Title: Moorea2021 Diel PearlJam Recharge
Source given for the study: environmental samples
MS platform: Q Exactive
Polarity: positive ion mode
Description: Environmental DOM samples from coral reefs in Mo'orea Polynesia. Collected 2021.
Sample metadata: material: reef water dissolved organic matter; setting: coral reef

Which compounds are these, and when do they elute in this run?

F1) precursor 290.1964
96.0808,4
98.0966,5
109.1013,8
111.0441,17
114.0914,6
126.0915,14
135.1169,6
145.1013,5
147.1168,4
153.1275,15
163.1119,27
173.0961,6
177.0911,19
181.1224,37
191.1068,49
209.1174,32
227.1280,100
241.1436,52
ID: Composition C14H28NO5+; not identified further. Estimated probability 1.00. Eluted at 9.3 min.
Fragment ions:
241.1436 C13H21O4+ loss of CH7NO
227.1280 C12H19O4+ loss of C2H9NO
209.1174 C12H17O3+ loss of C2H11NO2
191.1068 C12H15O2+ loss of C2H13NO3
181.1224 C11H17O2+ loss of C3H11NO3
177.0911 C11H13O2+ loss of C3H15NO3
173.0961 C12H13O+ loss of C2H15NO4
163.1119 C11H15O+ loss of C3H13NO4
153.1275 C10H17O+ loss of C4H11NO4
145.1013 C11H13+ loss of C3H15NO5
135.1169 C10H15+ loss of C4H13NO5
111.0441 C6H7O2+ loss of C8H21NO3
109.1013 C8H13+ loss of C6H15NO5

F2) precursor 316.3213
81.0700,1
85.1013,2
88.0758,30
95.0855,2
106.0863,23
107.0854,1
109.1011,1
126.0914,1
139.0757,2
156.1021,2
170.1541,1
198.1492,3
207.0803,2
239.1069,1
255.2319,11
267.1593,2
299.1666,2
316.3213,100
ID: Composition C19H42NO2+; not identified further. Estimated probability 0.99. Eluted at 9.7 min.
Fragment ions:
316.3213 C19H42NO2+ precursor
170.1541 C10H20NO+ loss of C9H22O
109.1011 C8H13+
95.0855 C7H11+
85.1013 C6H13+

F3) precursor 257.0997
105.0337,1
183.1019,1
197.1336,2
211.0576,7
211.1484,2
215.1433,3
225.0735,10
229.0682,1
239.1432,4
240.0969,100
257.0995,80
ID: Ion C16H17OS+, likely [M+H]+ of C16H16OS; structure open. Estimated probability 0.90. Eluted at 9.8 min.
Possible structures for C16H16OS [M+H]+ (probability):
3-ethyl-8-methyl-6H-benzo[c]thiochromene 5-oxide, CCc1ccc2c(c1)S(=O)Cc1cc(C)ccc1-2 (0.04)
2,9,9-trimethylthioxanthene 10-oxide, Cc1ccc2c(c1)C(C)(C)c1ccccc1S2=O (0.03)
CCc1ccc2c(c1)S(=O)c1cc(CC)ccc1-2 (in silico) (0.03)
something else (0.90)
Fragment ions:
257.0995 C16H17OS+ precursor
240.0969 C16H16S+•
225.0735 C15H13S+ loss of CH4O
211.0576 C14H11S+ loss of C2H6O

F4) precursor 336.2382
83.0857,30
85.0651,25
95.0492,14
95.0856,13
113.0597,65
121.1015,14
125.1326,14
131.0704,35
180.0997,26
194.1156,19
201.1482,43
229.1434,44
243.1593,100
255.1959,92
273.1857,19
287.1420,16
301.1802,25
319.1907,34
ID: Ion C16H34NO6+, likely [M+NH4]+ of C16H30O6; structure open. Estimated probability 0.92. Eluted at 9.7 min.
Fragment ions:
255.1959 C15H27O3+ loss of CH7NO3
243.1593 C13H23O4+ loss of C3H11NO2
201.1482 C11H21O3+ loss of C5H13NO3
131.0704 C6H11O3+
125.1326 C9H17+
121.1015 C9H13+
113.0597 C6H9O2+
95.0856 C7H11+
95.0492 C6H7O+
85.0651 C5H9O+
83.0857 C6H11+

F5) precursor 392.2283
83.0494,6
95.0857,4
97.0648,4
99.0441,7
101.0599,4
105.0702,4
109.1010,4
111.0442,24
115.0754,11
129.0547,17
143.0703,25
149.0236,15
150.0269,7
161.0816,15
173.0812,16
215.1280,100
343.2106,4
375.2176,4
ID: Ion C18H34NO8+, likely [M+NH4]+ of C18H30O8; structure open. Estimated probability 0.97. Eluted at 9.7 min.
Fragment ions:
215.1280 C11H19O4+ loss of C7H15NO4
173.0812 C8H13O4+
161.0816 C7H13O4+
149.0236 C8H5O3+
143.0703 C7H11O3+
129.0547 C6H9O3+
115.0754 C6H11O2+
111.0442 C6H7O2+
109.1010 C8H13+
101.0599 C5H9O2+
99.0441 C5H7O2+
97.0648 C6H9O+
95.0857 C7H11+
83.0494 C5H7O+

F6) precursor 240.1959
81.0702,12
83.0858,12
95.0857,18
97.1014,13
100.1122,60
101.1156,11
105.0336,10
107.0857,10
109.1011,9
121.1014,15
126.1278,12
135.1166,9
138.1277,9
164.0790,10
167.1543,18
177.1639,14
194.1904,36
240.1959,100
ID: Composition C14H26NO2+; not identified further. Estimated probability 0.97. Eluted at 9.7 min.
Fragment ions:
240.1959 C14H26NO2+ precursor
194.1904 C13H24N+ loss of CH2O2
177.1639 C13H21+ loss of CH5NO2
138.1277 C9H16N+ loss of C5H10O2
135.1166 C10H15+ loss of C4H11NO2
126.1278 C8H16N+ loss of C6H10O2
121.1014 C9H13+ loss of C5H13NO2
109.1011 C8H13+ loss of C6H13NO2
107.0857 C8H11+ loss of C6H15NO2
105.0336 C7H5O+ loss of C7H21NO
100.1122 C6H14N+ loss of C8H12O2
97.1014 C7H13+ loss of C7H13NO2
95.0857 C7H11+ loss of C7H15NO2
83.0858 C6H11+ loss of C8H15NO2
81.0702 C6H9+ loss of C8H17NO2

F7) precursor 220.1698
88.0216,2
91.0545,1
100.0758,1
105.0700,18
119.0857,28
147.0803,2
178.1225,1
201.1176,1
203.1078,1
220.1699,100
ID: Composition C14H22NO+; not identified further. Estimated probability 1.00. Eluted at 9.3 min.
Fragment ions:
220.1699 C14H22NO+ precursor
178.1225 C11H16NO+ loss of C3H6
147.0803 C10H11O+ loss of C4H11N
119.0857 C9H11+ loss of C5H11NO
105.0700 C8H9+ loss of C6H13NO
100.0758 C5H10NO+ loss of C9H12
91.0545 C7H7+ loss of C7H15NO

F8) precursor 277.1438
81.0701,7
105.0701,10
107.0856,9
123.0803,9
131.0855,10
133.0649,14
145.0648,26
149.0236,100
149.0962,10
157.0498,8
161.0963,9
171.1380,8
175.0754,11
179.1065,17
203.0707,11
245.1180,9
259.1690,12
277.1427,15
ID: Composition C16H21O4+; not identified further. Estimated probability 0.98. Eluted at 9.4 min.
Fragment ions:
277.1427 C16H21O4+ precursor
245.1180 C15H17O3+ loss of CH4O
203.0707 C12H11O3+ loss of C4H10O
179.1065 C11H15O2+ loss of C5H6O2
175.0754 C11H11O2+ loss of C5H10O2
161.0963 C11H13O+ loss of C5H8O3
157.0498 C7H9O4+ loss of C9H12
149.0962 C10H13O+ loss of C6H8O3
149.0236 C8H5O3+ loss of C8H16O
145.0648 C10H9O+ loss of C6H12O3
133.0649 C9H9O+ loss of C7H12O3
131.0855 C10H11+ loss of C6H10O4
123.0803 C8H11O+ loss of C8H10O3
107.0856 C8H11+ loss of C8H10O4
105.0701 C8H9+ loss of C8H12O4
81.0701 C6H9+ loss of C10H12O4

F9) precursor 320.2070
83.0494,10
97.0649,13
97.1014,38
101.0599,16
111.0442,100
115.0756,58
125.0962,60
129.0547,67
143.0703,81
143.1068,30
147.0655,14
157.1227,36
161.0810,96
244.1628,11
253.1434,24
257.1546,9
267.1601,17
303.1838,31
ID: Composition C15H30NO6+; not identified further. Estimated probability 1.00. Eluted at 8.7 min.
Fragment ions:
267.1601 C15H23O4+ loss of 2 H2O + NH3
253.1434 C14H21O4+ loss of CH9NO2
161.0810 C7H13O4+ loss of C8H17NO2
157.1227 C9H17O2+ loss of C6H13NO4
147.0655 C6H11O4+ loss of C9H19NO2
143.1068 C8H15O2+ loss of C7H15NO4
143.0703 C7H11O3+ loss of C8H19NO3
129.0547 C6H9O3+ loss of C9H21NO3
125.0962 C8H13O+ loss of C7H17NO5
115.0756 C6H11O2+
111.0442 C6H7O2+
101.0599 C5H9O2+
97.1014 C7H13+
97.0649 C6H9O+
83.0494 C5H7O+

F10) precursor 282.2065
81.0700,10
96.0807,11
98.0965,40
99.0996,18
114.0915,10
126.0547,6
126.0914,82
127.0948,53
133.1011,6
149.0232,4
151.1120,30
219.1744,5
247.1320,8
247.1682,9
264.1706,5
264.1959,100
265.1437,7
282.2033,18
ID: Composition C16H28NO3+; not identified further. Estimated probability 0.95. Eluted at 8.7 min.
Fragment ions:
282.2033 C16H28NO3+ precursor
264.1959 C16H26NO2+ loss of H2O
219.1744 C15H23O+ loss of CH5NO2
151.1120 C10H15O+ loss of C6H13NO2
133.1011 C10H13+ loss of C6H15NO3
126.0914 C7H12NO+ loss of C9H16O2
126.0547 C6H8NO2+ loss of C10H20O
114.0915 C6H12NO+ loss of C10H16O2
98.0965 C6H12N+ loss of C10H16O3
96.0807 C6H10N+ loss of C10H18O3
81.0700 C6H9+

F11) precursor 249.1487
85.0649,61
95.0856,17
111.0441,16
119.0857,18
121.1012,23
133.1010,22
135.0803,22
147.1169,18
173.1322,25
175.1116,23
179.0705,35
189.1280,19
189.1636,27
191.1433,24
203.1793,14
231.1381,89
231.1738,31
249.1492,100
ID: Composition C15H21O3+; not identified further. Estimated probability 1.00. Eluted at 9.8 min.
Fragment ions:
249.1492 C15H21O3+ precursor
231.1381 C15H19O2+ loss of H2O
191.1433 C13H19O+ loss of C2H2O2
189.1280 C13H17O+ loss of C2H4O2
179.0705 C10H11O3+ loss of C5H10
175.1116 C12H15O+ loss of C3H6O2
173.1322 C13H17+ loss of C2H4O3
147.1169 C11H15+ loss of C4H6O3
135.0803 C9H11O+ loss of C6H10O2
133.1010 C10H13+ loss of C5H8O3
121.1012 C9H13+ loss of C6H8O3
119.0857 C9H11+ loss of C6H10O3
111.0441 C6H7O2+ loss of C9H14O
95.0856 C7H11+ loss of C8H10O3
85.0649 C5H9O+ loss of C10H12O2

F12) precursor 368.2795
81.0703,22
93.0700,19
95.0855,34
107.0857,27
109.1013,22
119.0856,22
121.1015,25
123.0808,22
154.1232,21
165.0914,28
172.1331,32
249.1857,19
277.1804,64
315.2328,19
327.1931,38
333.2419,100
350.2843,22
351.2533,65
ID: Composition C21H38NO4+; not identified further. Estimated probability 1.00. Eluted at 9.6 min.
Fragment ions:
351.2533 C21H35O4+ loss of NH3
333.2419 C21H33O3+ loss of H2O + NH3
315.2328 C21H31O2+ loss of 2 H2O + NH3
249.1857 C16H25O2+ loss of C5H13NO2
172.1331 C9H18NO2+ loss of C12H20O2
165.0914 C10H13O2+
154.1232 C9H16NO+
123.0808 C8H11O+
121.1015 C9H13+
119.0856 C9H11+
109.1013 C8H13+
107.0857 C8H11+
95.0855 C7H11+
93.0700 C7H9+
81.0703 C6H9+

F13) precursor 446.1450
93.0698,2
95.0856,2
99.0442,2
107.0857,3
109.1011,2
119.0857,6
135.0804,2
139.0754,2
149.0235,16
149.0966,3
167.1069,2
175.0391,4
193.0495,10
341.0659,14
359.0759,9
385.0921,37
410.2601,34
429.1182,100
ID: Ion C22H24NO9+, likely [M+NH4]+ of C22H20O9; structure open. Class: Carboxylic acids and derivatives. Estimated probability 0.97. Eluted at 9.8 min.
Possible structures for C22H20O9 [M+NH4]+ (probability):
O=C1OCCOCCOC(=O)c2ccc(cc2)C(=O)OCCOC(=O)c2ccc1cc2 (0.26)
O=C1OCCOCCOC(=O)c2cccc(c2)C(=O)OCCOC(=O)c2cccc1c2 (0.12)
O=C1OCCOCCOC(=O)c2ccccc2C(=O)OCCOC(=O)c2ccccc21 (0.09)
something else (0.53)
Fragment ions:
429.1182 C22H21O9+ loss of NH3
385.0921 C20H17O8+ loss of C2H7NO
359.0759 C18H15O8+ loss of C4H9NO
341.0659 C18H13O7+ loss of C4H11NO2
193.0495 C10H9O4+
175.0391 C10H7O3+
149.0235 C8H5O3+
119.0857 C9H11+

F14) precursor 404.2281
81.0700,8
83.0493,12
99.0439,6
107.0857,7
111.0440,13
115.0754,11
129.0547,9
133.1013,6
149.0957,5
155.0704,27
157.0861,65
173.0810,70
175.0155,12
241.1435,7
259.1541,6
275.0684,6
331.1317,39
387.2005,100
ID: Composition C19H34NO8+; not identified further. Class: Carboxylic acids and derivatives. Estimated probability 1.00. Eluted at 9.6 min.
Fragment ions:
387.2005 C19H31O8+ loss of NH3
259.1541 C13H23O5+ loss of C6H11NO3
241.1435 C13H21O4+ loss of C6H13NO4
173.0810 C8H13O4+
157.0861 C8H13O3+
155.0704 C8H11O3+
149.0957 C10H13O+
133.1013 C10H13+
129.0547 C6H9O3+
115.0754 C6H11O2+
111.0440 C6H7O2+
107.0857 C8H11+
99.0439 C5H7O2+
83.0493 C5H7O+
81.0700 C6H9+

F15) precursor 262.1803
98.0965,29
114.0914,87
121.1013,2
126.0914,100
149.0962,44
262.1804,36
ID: Composition C16H24NO2+; not identified further. May be an in-source fragment. Estimated probability 0.98. Eluted at 9.8 min.
Fragment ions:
262.1804 C16H24NO2+ precursor
149.0962 C10H13O+ loss of C6H11NO
126.0914 C7H12NO+ loss of C9H12O
114.0914 C6H12NO+ loss of C10H12O
98.0965 C6H12N+ loss of C10H12O2

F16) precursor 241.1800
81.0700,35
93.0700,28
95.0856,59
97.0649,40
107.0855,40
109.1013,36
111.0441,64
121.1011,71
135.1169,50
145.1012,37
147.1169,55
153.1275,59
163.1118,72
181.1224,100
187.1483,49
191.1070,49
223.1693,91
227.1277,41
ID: Ion C14H25O3+, likely [M+H]+ of C14H24O3; structure open. Estimated probability 0.75. Eluted at 9.2 min.
Fragment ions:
223.1693 C14H23O2+ loss of H2O
187.1483 C14H19+ loss of 3 H2O
181.1224 C11H17O2+ loss of C3H8O
163.1118 C11H15O+ loss of C3H10O2
153.1275 C10H17O+ loss of C4H8O2
147.1169 C11H15+ loss of C3H10O3
145.1012 C11H13+ loss of C3H12O3
135.1169 C10H15+ loss of C4H10O3
121.1011 C9H13+ loss of C5H12O3
111.0441 C6H7O2+ loss of C8H18O
109.1013 C8H13+ loss of C6H12O3
107.0855 C8H11+ loss of C6H14O3
97.0649 C6H9O+ loss of C8H16O2
95.0856 C7H11+ loss of C7H14O3
93.0700 C7H9+ loss of C7H16O3
81.0700 C6H9+ loss of C8H16O3

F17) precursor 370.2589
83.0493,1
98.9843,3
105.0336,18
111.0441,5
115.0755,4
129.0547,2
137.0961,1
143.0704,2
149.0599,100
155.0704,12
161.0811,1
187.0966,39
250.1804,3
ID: Composition C20H36NO5+; not identified further. Class: Benzene and substituted derivatives. Estimated probability 0.93. Eluted at 9.5 min.
Fragment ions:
187.0966 C9H15O4+ loss of C11H21NO
155.0704 C8H11O3+
149.0599 C9H9O2+
111.0441 C6H7O2+
105.0336 C7H5O+

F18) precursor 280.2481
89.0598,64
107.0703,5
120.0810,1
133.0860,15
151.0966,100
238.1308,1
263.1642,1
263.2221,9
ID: Ion C14H34NO4+, likely [M+NH4]+ of C14H30O4; structure open. Class: Organooxygen compounds. Estimated probability 0.99. Eluted at 9.6 min.
Possible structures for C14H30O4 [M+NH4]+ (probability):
2-[2-(2-octoxyethoxy)ethoxy]ethanol, CCCCCCCCOCCOCCOCCO (0.43)
something else (0.57)
Fragment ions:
263.2221 C14H31O4+ loss of NH3
151.0966 C6H15O4+ loss of C8H19N
107.0703 C4H11O3+ loss of C10H23NO

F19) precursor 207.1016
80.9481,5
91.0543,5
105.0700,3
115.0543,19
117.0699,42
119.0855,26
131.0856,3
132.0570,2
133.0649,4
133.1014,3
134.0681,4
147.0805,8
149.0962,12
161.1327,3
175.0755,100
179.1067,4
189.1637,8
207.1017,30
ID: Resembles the [M+H-H2O]+ spectrum of Sinapyl alcohol (COc1cc(C=CCO)cc(OC)c1O, m/z 193.0859); the precursor differs by +CH2. Ion formula C12H15O3+. The scaffold is a hypothesis. Eluted at 9.0 min.
Fragment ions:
207.1017 C12H15O3+ precursor
175.0755 C11H11O2+ loss of CH4O
147.0805 C10H11O+ loss of C2H4O2
133.0649 C9H9O+ loss of C3H6O2
119.0855 C9H11+ loss of C3H4O3
117.0699 C9H9+ loss of C3H6O3
115.0543 C9H7+ loss of C3H8O3
105.0700 C8H9+ loss of C4H6O3
91.0543 C7H7+ loss of C5H8O3

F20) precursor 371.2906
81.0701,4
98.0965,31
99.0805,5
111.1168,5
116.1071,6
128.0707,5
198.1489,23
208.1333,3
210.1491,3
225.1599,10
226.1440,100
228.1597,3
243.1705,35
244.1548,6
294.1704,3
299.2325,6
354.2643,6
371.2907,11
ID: Composition C20H39N2O4+; not identified further. Estimated probability 0.96. Eluted at 8.8 min.
Fragment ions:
371.2907 C20H39N2O4+ precursor
354.2643 C20H36NO4+ loss of NH3
299.2325 C16H31N2O3+ loss of C4H8O
244.1548 C12H22NO4+ loss of C8H17N
243.1705 C12H23N2O3+ loss of C8H16O
226.1440 C12H20NO3+ loss of C8H19NO
225.1599 C12H21N2O2+ loss of C8H18O2
198.1489 C11H20NO2+ loss of C9H19NO2
128.0707 C6H10NO2+
116.1071 C6H14NO+
111.1168 C8H15+
99.0805 C6H11O+
98.0965 C6H12N+
81.0701 C6H9+

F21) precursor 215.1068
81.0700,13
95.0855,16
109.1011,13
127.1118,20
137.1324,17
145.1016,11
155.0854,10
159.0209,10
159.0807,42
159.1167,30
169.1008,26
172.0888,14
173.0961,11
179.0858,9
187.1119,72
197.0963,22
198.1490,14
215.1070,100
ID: Composition C14H15O2+; not identified further. Estimated probability 1.00. Eluted at 9.4 min.
Fragment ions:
215.1070 C14H15O2+ precursor
197.0963 C14H13O+ loss of H2O
187.1119 C13H15O+ loss of CO
179.0858 C14H11+ loss of 2 H2O
173.0961 C12H13O+ loss of C2H2O
172.0888 C12H12O+•
169.1008 C13H13+ loss of CH2O2
159.1167 C12H15+ loss of C2O2
159.0807 C11H11O+ loss of C3H4O
155.0854 C12H11+ loss of C2H4O2
145.1016 C11H13+ loss of C3H2O2
95.0855 C7H11+ loss of C7H4O2
81.0700 C6H9+ loss of C8H6O2

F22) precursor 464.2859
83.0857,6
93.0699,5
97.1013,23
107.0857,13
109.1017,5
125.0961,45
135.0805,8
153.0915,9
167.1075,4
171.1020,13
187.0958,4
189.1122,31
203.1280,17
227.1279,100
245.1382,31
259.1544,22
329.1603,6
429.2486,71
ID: Ion C22H42NO9+, likely [M+NH4]+ of C22H38O9; structure open. Estimated probability 1.00. Eluted at 9.4 min.
Possible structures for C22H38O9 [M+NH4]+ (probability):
COC(=O)CCCCCCCC(=O)OCC(O)COC(=O)CCCCCCCC(=O)O (in silico) (0.05)
COC(=O)CCCCCCCC(=O)OC(CO)COC(=O)CCCCCCCC(=O)O (in silico) (0.04)
COC(=O)CCCCCCCC(=O)OCC(CO)OC(=O)CCCCCCCC(=O)O (in silico) (0.04)
something else (0.87)
Fragment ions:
429.2486 C22H37O8+ loss of H2O + NH3
259.1544 C13H23O5+
245.1382 C12H21O5+
227.1279 C12H19O4+
203.1280 C10H19O4+
189.1122 C9H17O4+
171.1020 C9H15O3+
153.0915 C9H13O2+
135.0805 C9H11O+
125.0961 C8H13O+
109.1017 C8H13+
107.0857 C8H11+
97.1013 C7H13+
93.0699 C7H9+
83.0857 C6H11+

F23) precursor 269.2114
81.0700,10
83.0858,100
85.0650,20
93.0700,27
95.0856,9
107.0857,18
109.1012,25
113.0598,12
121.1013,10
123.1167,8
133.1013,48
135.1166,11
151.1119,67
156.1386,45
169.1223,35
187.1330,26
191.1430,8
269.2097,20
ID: Composition C16H29O3+; not identified further. Estimated probability 0.99. Eluted at 9.3 min.
Fragment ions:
269.2097 C16H29O3+ precursor
191.1430 C13H19O+ loss of C3H10O2
187.1330 C10H19O3+ loss of C6H10
169.1223 C10H17O2+ loss of C6H12O
151.1119 C10H15O+ loss of C6H14O2
135.1166 C10H15+ loss of C6H14O3
133.1013 C10H13+ loss of C6H16O3
123.1167 C9H15+ loss of C7H14O3
121.1013 C9H13+ loss of C7H16O3
113.0598 C6H9O2+ loss of C10H20O
109.1012 C8H13+ loss of C8H16O3
107.0857 C8H11+ loss of C8H18O3
95.0856 C7H11+ loss of C9H18O3
93.0700 C7H9+ loss of C9H20O3
85.0650 C5H9O+ loss of C11H20O2
83.0858 C6H11+ loss of C10H18O3
81.0700 C6H9+ loss of C10H20O3

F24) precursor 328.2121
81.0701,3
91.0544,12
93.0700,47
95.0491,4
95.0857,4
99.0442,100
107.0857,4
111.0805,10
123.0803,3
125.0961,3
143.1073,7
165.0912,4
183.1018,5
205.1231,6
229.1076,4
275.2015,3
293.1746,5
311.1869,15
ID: Ion C17H30NO5+, likely [M+NH4]+ of C17H26O5; structure open. Estimated probability 0.94. Eluted at 9.3 min.
Fragment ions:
293.1746 C17H25O4+ loss of H2O + NH3
183.1018 C10H15O3+ loss of C7H15NO2
143.1073 C8H15O2+ loss of C9H15NO3
111.0805 C7H11O+
107.0857 C8H11+
99.0442 C5H7O2+
95.0491 C6H7O+
93.0700 C7H9+
91.0544 C7H7+

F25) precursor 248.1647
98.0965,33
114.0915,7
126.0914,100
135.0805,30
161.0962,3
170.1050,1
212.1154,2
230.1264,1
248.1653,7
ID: Composition C15H22NO2+; not identified further. Estimated probability 0.99. Eluted at 8.7 min.
Fragment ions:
248.1653 C15H22NO2+ precursor
135.0805 C9H11O+ loss of C6H11NO
126.0914 C7H12NO+ loss of C8H10O
114.0915 C6H12NO+ loss of C9H10O
98.0965 C6H12N+ loss of C9H10O2

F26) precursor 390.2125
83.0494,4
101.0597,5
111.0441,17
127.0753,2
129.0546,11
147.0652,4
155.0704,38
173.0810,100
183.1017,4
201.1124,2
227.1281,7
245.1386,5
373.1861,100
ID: Ion C18H32NO8+, likely [M+NH4]+ of C18H28O8; structure open. Class: Carboxylic acids and derivatives. Estimated probability 1.00. Eluted at 8.8 min.
Possible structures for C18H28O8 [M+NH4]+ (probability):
O=C1CCCCC(=O)OCCOC(=O)CCCCC(=O)OCCCCO1 (in silico) (0.11)
something else (0.89)
Fragment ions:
373.1861 C18H29O8+ loss of NH3
245.1386 C12H21O5+ loss of C6H11NO3
227.1281 C12H19O4+ loss of C6H13NO4
183.1017 C10H15O3+
173.0810 C8H13O4+
155.0704 C8H11O3+
129.0546 C6H9O3+
111.0441 C6H7O2+
101.0597 C5H9O2+
83.0494 C5H7O+

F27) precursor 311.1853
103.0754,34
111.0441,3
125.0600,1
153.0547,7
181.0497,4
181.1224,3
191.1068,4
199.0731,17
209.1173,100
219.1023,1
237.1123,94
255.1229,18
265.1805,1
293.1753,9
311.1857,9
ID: Best ion formula, uncertain: C17H27O5+. Estimated probability 0.83. Eluted at 9.4 min.
Fragment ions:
311.1857 C17H27O5+ precursor
293.1753 C17H25O4+ loss of H2O
255.1229 C13H19O5+ loss of C4H8
237.1123 C13H17O4+ loss of C4H10O
209.1173 C12H17O3+ loss of C5H10O2
191.1068 C12H15O2+ loss of C5H12O3
181.0497 C9H9O4+ loss of C8H18O
153.0547 C8H9O3+ loss of C9H18O2
103.0754 C5H11O2+

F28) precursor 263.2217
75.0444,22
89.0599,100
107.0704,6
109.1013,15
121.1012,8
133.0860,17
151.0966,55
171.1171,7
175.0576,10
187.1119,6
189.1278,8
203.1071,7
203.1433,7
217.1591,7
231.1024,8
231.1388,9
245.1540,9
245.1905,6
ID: Ion C14H31O4+, likely [M+H]+ of C14H30O4; structure open. Class: Organooxygen compounds. Estimated probability 0.95. Eluted at 9.6 min.
Possible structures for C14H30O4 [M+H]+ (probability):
2-[2-(2-octoxyethoxy)ethoxy]ethanol, CCCCCCCCOCCOCCOCCO (0.14)
something else (0.86)
Fragment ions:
151.0966 C6H15O4+ loss of C8H16
121.1012 C9H13+ loss of C5H18O4
109.1013 C8H13+ loss of C6H18O4
107.0704 C4H11O3+ loss of C10H20O
75.0444 C3H7O2+ loss of C11H24O2
